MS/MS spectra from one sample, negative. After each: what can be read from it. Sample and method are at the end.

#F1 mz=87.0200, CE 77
41.0033(5)
41.0145(7)
41.9985(3) CNO- (CH3NO lost)
43.0190(2)
43.0302(3)
59.0139(2)
87.0200(100) C2H3N2O2- (precursor)
What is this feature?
The ion is C2H3N2O2-. (p = 0.99). Eluted at 296 s.

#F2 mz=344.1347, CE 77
59.0139(40) C2H3O2-
61.9884(24)
71.0139(36) C3H3O2-
72.0093(9) C2H2NO2-
85.0296(3)
89.0245(55) C3H5O3-
101.0246(7) C4H5O3-
104.0747(3)
113.0247(10) C5H5O3-
147.0453(36) C9H7O2-
164.0717(100) C9H10NO2-
178.0306(3)
208.2169(3)
275.3312(3)
What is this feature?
The ion is C15H22NO8-. (p = 0.97). Eluted at 299 s.

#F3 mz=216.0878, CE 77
59.0139(5) C2H3O2-
71.0139(2)
72.0092(33) C2H2NO2-
72.0455(2)
98.0248(12) C4H4NO2-
100.0405(4)
144.0303(100) C5H6NO4- (C4H8O lost)
216.0878(2) C9H14NO5- (precursor)
Identity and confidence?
Ion C9H14NO5-, likely [M-H]- of C9H15NO5; structure open. (p = 0.98). Eluted at 304 s.

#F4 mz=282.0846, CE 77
61.9883(5)
65.9986(3)
66.0098(9)
108.0203(3) C4H2N3O-
133.0157(14)
150.0422(100) C5H4N5O-
282.0845(14) C10H12N5O5- (precursor)
Annotation?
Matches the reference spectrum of Guanosine. Formula C10H13N5O5, ion [M-H]-, structure Nc1nc(=O)c2ncn(C3OC(CO)C(O)C3O)c2[nH]1. (Nucleosides, nucleotides, and analogues > Purine nucleosides). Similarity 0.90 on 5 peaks. Eluted at 305 s.

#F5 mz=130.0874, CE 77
41.9985(1) CNO- (C5H12O lost)
86.0248(14) C3H4NO2- (C3H8 lost)
130.0875(100) C6H12NO2- (precursor)
Annotation?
Ion C6H12NO2-, likely [M-H]- of C6H13NO2; structure open. Class: Carboxylic acids and derivatives. (p = 0.99). Eluted at 308 s.

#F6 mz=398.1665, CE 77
61.9884(11)
71.0139(8) C3H3O2-
71.0504(3)
88.0405(84) C3H6NO2-
146.0825(40) C6H12NO3-
214.0035(8)
218.1035(100) C9H16NO5-
240.0856(3)
316.0719(12)
Identity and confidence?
Ion formula probably C15H28NO11-. (p = 0.58). Eluted at 308 s.

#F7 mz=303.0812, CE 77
61.9884(100)
71.0139(5) C3H3O2-
71.0502(2)
88.0404(51) C3H6NO2-
146.0824(23) C6H12NO3-
218.1035(43)
303.0823(8) C9H16N2NaO8- (precursor)
Which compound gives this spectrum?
The ion is C9H16N2NaO8-. This ion alone may not settle the call. (p = 0.94). Eluted at 309 s.

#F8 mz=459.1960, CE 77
71.0139(11) C3H3O2-
71.0503(6) C4H7O-
88.0404(100) C3H6NO2-
138.0175(5) C4H5NNaO3-
146.0824(52) C6H12NO3-
210.0627(6) C6H12NO7-
218.1035(92) C9H16NO5-
240.0724(3)
240.0856(7) C9H15NNaO5-
258.0837(8) C7H16NO9-
459.1949(10) C18H32N2NaO10- (precursor)
What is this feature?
The ion is C18H32N2NaO10-. This ion alone may not settle the call. (p = 0.98). Eluted at 309 s.

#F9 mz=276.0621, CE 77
71.0139(10) C3H3O2-
71.0504(6) C4H7O-
88.0405(100) C3H6NO2-
140.0720(2)
146.0824(48) C6H12NO3-
155.0830(3)
166.0627(2)
186.0465(2)
210.0623(2)
218.1036(79) C9H16NO5- (ClNa lost)
240.0865(2)
246.0390(2)
258.0844(2)
276.0636(10) C9H16ClNNaO5- (precursor)
What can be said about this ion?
The ion is C9H16ClNNaO5-. This ion alone may not settle the call. (p = 0.98). Eluted at 310 s.

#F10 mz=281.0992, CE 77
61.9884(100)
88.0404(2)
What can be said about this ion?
The ion is C9H17N2O8-. (p = 0.96). Eluted at 312 s.

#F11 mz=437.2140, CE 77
71.0139(6) C3H3O2-
71.0503(4)
88.0404(72) C3H6NO2-
146.0824(35) C6H12NO3-
218.1034(100) C9H16NO5-
Identity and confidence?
The ion is C18H33N2O10-. (p = 1.00). Eluted at 313 s.

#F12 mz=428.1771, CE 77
71.0139(10) C3H3O2-
71.0504(5) C4H7O-
88.0405(73) C3H6NO2-
91.9918(5)
146.0824(42) C6H12NO3-
172.8675(5)
190.1511(5)
218.1034(100) C9H16NO5-
277.9987(4)
278.0879(4) C10H16NO8-
279.1048(4)
292.0287(4)
Best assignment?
Ion formula probably C16H30NO12-. (p = 0.84). Eluted at 314 s.

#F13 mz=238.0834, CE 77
59.0139(21) C2H3O2-
61.9884(55)
74.0248(65) C2H4NO2-
82.0298(36) C4H4NO-
109.0774(31) C6H9N2-
111.0203(26) C4H3N2O2-
111.0565(20) C5H7N2O-
125.0724(22) C6H9N2O-
135.0564(32) C7H7N2O-
137.0721(100) C7H9N2O-
163.0513(36) C8H7N2O2- (C2H5NO2 lost)
194.0934(53) C9H12N3O2- (CO2 lost)
195.9829(20)
238.0838(52) C10H12N3O4- (precursor)
What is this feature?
The ion is C10H12N3O4-. Class: Carboxylic acids and derivatives. (p = 0.97). Eluted at 321 s.

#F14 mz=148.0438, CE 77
46.9961(100) CH3S-
100.0404(3)
103.9567(2)
148.0439(8) C5H10NO2S- (precursor)
Best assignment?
The ion is C5H10NO2S-. (p = 1.00). Eluted at 321 s.

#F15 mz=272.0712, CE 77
58.9962(3)
61.9884(16)
74.0248(22) C2H4NO2-
82.0299(8) C4H4NO-
109.0772(5) C6H9N2-
111.0565(8) C5H7N2O-
116.0177(5) C4H6NOS-
137.0721(20) C7H9N2O-
160.0074(20) C5H6NO3S-
163.0514(8) C8H7N2O2-
194.0936(19) C9H12N3O2- (CH2O2S lost)
226.0835(11) C9H12N3O4- (CH2S lost)
238.0835(100) C10H12N3O4- (H2S lost)
272.0714(6) C10H14N3O4S- (precursor)
What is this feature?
The ion is C10H14N3O4S-. Class: Carboxylic acids and derivatives. (p = 0.99). Eluted at 323 s.

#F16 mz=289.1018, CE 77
61.9884(43)
87.0275(93) C4H7S-
125.8788(21)
131.0175(87) C5H7O2S-
146.8432(21)
148.0435(49) C5H10NO2S-
156.0696(52) C10H8N2-•
157.0772(100) C10H9N2-
171.0930(58) C11H11N2-
203.8855(24)
256.7769(24)
What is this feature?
Ion formula probably C15H17N2O2S-. This ion alone may not settle the call. (p = 0.89). Eluted at 324 s.

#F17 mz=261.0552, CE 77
58.0299(35) C2H4NO-
74.0248(95) C2H4NO2-
87.0565(75) C3H7N2O-
96.0456(39) C5H6NO-
97.0409(42) C4H5N2O-
99.0565(46) C4H7N2O-
112.0406(37) C5H6NO2-
113.0359(41) C4H5N2O2-
127.0514(56) C5H7N2O2-
140.0718(58) C7H10NO2-
155.0827(90) C7H11N2O2-
165.0673(84) C8H9N2O2- (CH4O3S lost)
183.0775(100) C8H11N2O3- (CH2O2S lost)
227.0679(69) C9H11N2O5- (H2S lost)
What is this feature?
The ion is C9H13N2O5S-. Class: Carboxylic acids and derivatives. (p = 1.00). Eluted at 324 s.

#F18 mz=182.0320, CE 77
41.9985(100) CNO-
69.0095(44) C2HN2O-
96.0204(99) C3H2N3O- (C2H2N2O2 lost)
111.0314(17)
112.0153(16) C3H2N3O2- (C2H2N2O lost)
112.9862(7)
139.0261(100) C4H3N4O2- (HNCO lost)
182.0323(13) C5H4N5O3- (precursor)
Annotation?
The ion is C5H4N5O3-. (p = 1.00). Eluted at 325 s.

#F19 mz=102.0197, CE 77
41.9986(22) CNO- (C2H4O2 lost)
44.0142(19) CH2NO- (C2H2O2 lost)
47.9754(9)
58.0300(15) C2H4NO- (CO2 lost)
58.0380(11)
61.9884(42)
74.0248(49) C2H4NO2- (CO lost)
102.0197(100) C3H4NO3- (precursor)
Best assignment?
The ion is C3H4NO3-. Class: Carboxylic acids and derivatives. (p = 1.00). Eluted at 330 s.

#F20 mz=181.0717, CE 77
43.0190(6) C2H3O-
44.9983(13)
55.0190(8) C3H3O-
59.0139(76) C2H3O2-
71.0139(97) C3H3O2-
72.9931(9)
73.0295(31) C3H5O2-
85.0296(12) C4H5O2- (C2H8O4 lost)
89.0244(62) C3H5O3- (C3H8O3 lost)
101.0245(61) C4H5O3- (C2H8O3 lost)
113.0245(9) C5H5O3- (CH8O3 lost)
119.0351(12) C4H7O4- (C2H6O2 lost)
163.0614(7) C6H11O5- (H2O lost)
181.0718(100) C6H13O6- (precursor)
Best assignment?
Tentative: Mannitol (C6H14O6, [M-H]-), OCC(O)C(O)C(O)C(O)CO, or a close isomer. (Organooxygen compounds). Eluted at 335 s.

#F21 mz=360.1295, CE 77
59.0139(15) C2H3O2-
71.0139(9) C3H3O2-
72.0091(4)
89.0244(14) C3H5O3-
93.0346(4)
101.0244(5) C4H5O3-
113.0245(4) C5H5O3-
119.0351(5) C4H7O4-
119.0503(5) C8H7O-
163.0401(16) C9H7O3-
180.0666(100) C9H10NO3-
Which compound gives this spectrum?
Formula C15H23NO9 ([M-H]-), rings plus double bonds: 5. No structure assigned. Eluted at 340 s.

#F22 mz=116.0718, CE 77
73.0296(6) C3H5O2- (C2H5N lost)
74.0248(2) C2H4NO2- (C3H6 lost)
98.0248(1)
99.9259(2)
116.0718(100) C5H10NO2- (precursor)
Annotation?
Ion C5H10NO2-, likely [M-H]- of C5H11NO2; structure open. Class: Carboxylic acids and derivatives. (p = 0.98). Eluted at 340 s.
Ranked candidates for C5H11NO2 [M-H]-: 10% VALINE, CC(C)C(N)C(=O)O; 90% not listed

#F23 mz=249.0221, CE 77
59.0140(13) C2H3O2-
63.9045(12)
79.9575(39)
83.0505(19)
123.9407(11)
124.0076(100) C2H6NO3S-
160.0391(11)
214.1226(13)
What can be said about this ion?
The ion is C4H13N2O6S2-. This ion alone may not settle the call. (p = 0.97). Eluted at 340 s.

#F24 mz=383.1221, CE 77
72.0091(4) C2H2NO2-
93.0346(5) C6H5O-
107.0502(4)
119.0503(5) C8H7O-
163.0400(16) C9H7O3-
180.0666(100) C9H10NO3-
202.0486(28) C9H9NNaO3-
383.1227(7) C18H20N2NaO6- (precursor)
Annotation?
[2M+Na-2H]-, C9H11NO3, NC(Cc1ccc(O)cc1)C(=O)O, Tyrosine [level 2]. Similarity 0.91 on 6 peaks. Eluted at 341 s.

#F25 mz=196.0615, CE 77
57.0346(5) C3H5O-
78.9591(13)
83.0138(5) C4H3O2-
86.0248(7) C3H4NO2-
90.0350(11) C6H4N-
92.0507(4) C6H6N-
94.0299(16) C5H4NO-
96.9696(15)
108.0218(15) C6H4O2-•
109.0296(12) C6H5O2- (C3H5NO2 lost)
132.0457(4) C8H6NO- (CH2O2 + H2O lost)
134.0613(47) C8H8NO- (CH2O3 lost)
152.0719(11) C8H10NO2- (CO2 lost)
196.0616(100) C9H10NO4- (precursor)
Best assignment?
Ion C9H10NO4-, likely [M-H]- of C9H11NO4; structure open. (p = 0.99). Eluted at 342 s.
Ranked candidates for C9H11NO4 [M-H]-: 14% O=C1C=CC2(O)CC(C(=O)O)NC2C1; 5% 3-aminotricyclo[2.2.1.02,6]heptane-1,3-dicarboxylic acid, NC1(C(=O)O)C2CC3C1C3(C(=O)O)C2; 3% 6-aminotricyclo[3.2.0.01,3]heptane-4,6-dicarboxylic acid, NC1(C(=O)O)CC23CC2C(C(=O)O)C13; 78% not listed

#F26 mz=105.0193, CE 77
41.0033(1) C2HO- (CH2O2 + H2O lost)
43.0189(1) C2H3O- (CH2O3 lost)
44.9982(15) CHO2- (C2H4O2 lost)
49.0619(1)
59.0139(11) C2H3O2- (CH2O2 lost)
72.9932(31) C2HO3- (CH4O lost)
75.0088(5) C2H3O3- (CH2O lost)
105.0194(100) C3H5O4- (precursor)
What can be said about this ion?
The ion is C3H5O4-. Class: Organooxygen compounds. (p = 1.00). Eluted at 342 s.

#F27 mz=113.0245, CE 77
40.0193(3)
41.0033(2)
44.9982(16) CHO2- (C4H4O lost)
55.0190(13) C3H3O- (C2H2O2 lost)
57.0346(24) C3H5O- (C2O2 lost)
68.9958(80)
71.0139(2)
72.9931(2)
83.0139(4)
84.0218(9)
85.0295(100) C4H5O2- (CO lost)
95.0139(7) C5H3O2- (H2O lost)
113.0246(30) C5H5O3- (precursor)
What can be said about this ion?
Ion C5H5O3-, likely [M-H]- of C5H6O3; structure open. (p = 0.97). Eluted at 342 s.
Ranked candidates for C5H6O3 [M-H]-: 37% CC1=C(O)C(=O)CO1; 12% 2-hydroxypent-2-enedial, O=CCC=C(O)C=O; 4% 2-hydroxy-5-methylfuran-3-one, CC1=CC(=O)C(O)O1; 47% not listed

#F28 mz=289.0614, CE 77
74.0248(27) C2H4NO2-
97.0408(14) C4H5N2O-
98.0248(11) C4H4NO2-
99.0564(22) C4H7N2O-
113.0357(100) C4H5N2O2-
123.0565(19) C6H7N2O-
137.0721(24) C7H9N2O-
143.0463(20) C5H7N2O3-
149.0358(20) C7H5N2O2-
153.0671(28) C7H9N2O2-
162.0673(18) C8H8N3O-
180.0780(73) C8H10N3O2-
214.0294(15) C7H8N3O3S- (C2H5NO2 lost)
224.0678(47) C9H10N3O4- (H3NOS lost)
Identity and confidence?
The ion is C9H13N4O5S-. Class: Carboxylic acids and derivatives. (p = 0.99). Eluted at 343 s.

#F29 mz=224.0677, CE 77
74.0248(14) C2H4NO2-
78.9591(5)
97.0408(19) C4H5N2O-
98.0247(8) C4H4NO2-
99.0564(36) C4H7N2O-
113.0357(100) C4H5N2O2-
137.0721(26) C7H9N2O- (C2HNO3 lost)
143.0463(13) C5H7N2O3- (C4H3NO lost)
149.0358(8) C7H5N2O2- (C2H5NO2 lost)
151.0514(6) C7H7N2O2- (C2H3NO2 lost)
153.0671(23) C7H9N2O2- (C2HNO2 lost)
162.0673(19) C8H8N3O- (CH2O3 lost)
180.0779(33) C8H10N3O2- (CO2 lost)
224.0679(6) C9H10N3O4- (precursor)
What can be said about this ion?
The ion is C9H10N3O4-. (p = 1.00). Eluted at 343 s.

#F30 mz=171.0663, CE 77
41.9986(2)
59.0139(6) C2H3O2-
71.0139(7) C3H3O2-
127.0766(100) C7H11O2- (CO2 lost)
135.9452(13)
171.0664(17) C8H11O4- (precursor)
Identity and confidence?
Ion C8H11O4-, likely [M-H]- of C8H12O4; structure open. (p = 0.99). Eluted at 345 s.

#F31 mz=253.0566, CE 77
59.0140(2)
72.9931(100) C2HO3-
85.0296(3)
91.0403(3)
What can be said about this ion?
The ion is C8H13O9-. (p = 0.98). Eluted at 345 s.

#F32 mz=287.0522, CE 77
59.0140(12) C2H3O2-
61.9885(15)
66.9875(5)
111.0200(100) C4H3N2O2-
112.8823(4)
112.9851(5)
150.0424(12)
188.0422(5)
190.1394(4)
204.9704(5)
Identity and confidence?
The ion is C10H11N2O8-. (p = 0.98). Eluted at 352 s.

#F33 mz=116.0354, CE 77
41.9985(60) CNO- (C3H6O2 lost)
43.9374(3)
44.0142(4) CH2NO- (C3H4O2 lost)
44.9982(4)
59.0139(3)
70.0298(4)
72.0455(68) C3H6NO- (CO2 lost)
73.0294(17) C3H5O2- (HNCO lost)
74.0246(5) C2H4NO2- (C2H2O lost)
98.0247(100) C4H4NO2- (H2O lost)
99.0089(10) C4H3O3- (NH3 lost)
99.9258(24)
106.0478(3)
116.0354(54) C4H6NO3- (precursor)
What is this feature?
The ion is C4H6NO3-. (p = 1.00). Eluted at 353 s.

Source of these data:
Species: Mus musculus
Instrument: Thermo orbitrap exploris 240
Treatment: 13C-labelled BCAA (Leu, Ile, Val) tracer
Time: 2 h
Genotype: control (empty vector)
Material: differentiated brown adipocytes
Sample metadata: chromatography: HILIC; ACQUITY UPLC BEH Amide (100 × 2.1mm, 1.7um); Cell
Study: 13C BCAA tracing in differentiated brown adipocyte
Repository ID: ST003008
